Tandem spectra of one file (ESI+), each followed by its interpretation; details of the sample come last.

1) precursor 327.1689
46.0654 (41) (C2H8N+)
55.0527 (22)
99.0920 (66) (C5H11N2+)
104.0495 (50) (C7H6N+)
119.0704 (63) (C5H11O3+)
120.0809 (999) (C8H10N+)
130.0775 (29)
134.0971 (975) (C9H12N+ loss of C10H11NO3)
180.1022 (232) (C10H14NO2+ loss of C9H9NO)
Call: Likely formula C19H22N2O3 ([M+H]+, ion C19H23N2O3+). Class: Carboxylic acids and derivatives. RT = 11.3 min.
Possible structures for C19H22N2O3 [M+H]+ (probability): COC(=O)C(Cc1ccccc1)NC(=O)C(N)Cc1ccccc1 (0.11); CN(C(=O)C(N)Cc1ccccc1)C(Cc1ccccc1)C(=O)O (in silico) (0.10); other (0.79)

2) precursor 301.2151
55.0170 (318) (C3H3O+)
55.0554 (725)
59.0507 (375)
67.0548 (704) (C5H7+)
69.0689 (659)
71.0492 (226) (C4H7O+)
81.0696 (315) (C6H9+)
91.0538 (225) (C7H7+)
93.0697 (225) (C7H9+)
95.0864 (999) (C7H11+)
105.0693 (361) (C8H9+ loss of C12H20O2)
107.0489 (214) (C7H7O+ loss of C13H22O)
107.0845 (258)
121.1008 (215)
145.0623 (297)
145.1006 (780) (C11H13+ loss of C9H16O2)
157.1012 (676) (C12H13+ loss of C8H16O2)
175.1106 (276)
Call: Composition C20H29O2+; not identified further. RT = 11.4 min

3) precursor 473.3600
95.0498 (304) (C6H7O+)
105.0704 (421) (C8H9+)
107.0852 (319) (C8H11+)
109.1010 (987) (C8H13+)
121.0636 (467)
127.0394 (442) (C6H7O3+)
135.1171 (339) (C10H15+)
149.0955 (488) (C10H13O+)
149.1314 (626)
159.1190 (411)
161.1318 (459) (C12H17+)
175.1139 (357)
175.1494 (450)
199.1494 (557)
203.1792 (371) (C15H23+)
217.1602 (515)
297.2202 (429) (C21H29O+ loss of C9H20O3)
423.3277 (999) (C29H43O2+ loss of CH6O2)
Call: Composition C30H49O4+; not identified further. RT = 11.7 min

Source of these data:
Organism or sample type: Sandwithia guyanensis
Mass spectrometer: 6520 Quadrupole Time-of-Flight LC/MS
Preparation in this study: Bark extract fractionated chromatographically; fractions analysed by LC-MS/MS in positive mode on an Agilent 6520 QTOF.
This injection: fraction: F6; material: bark
Study: Sandwithia guyanensis extract and fractions
MassIVE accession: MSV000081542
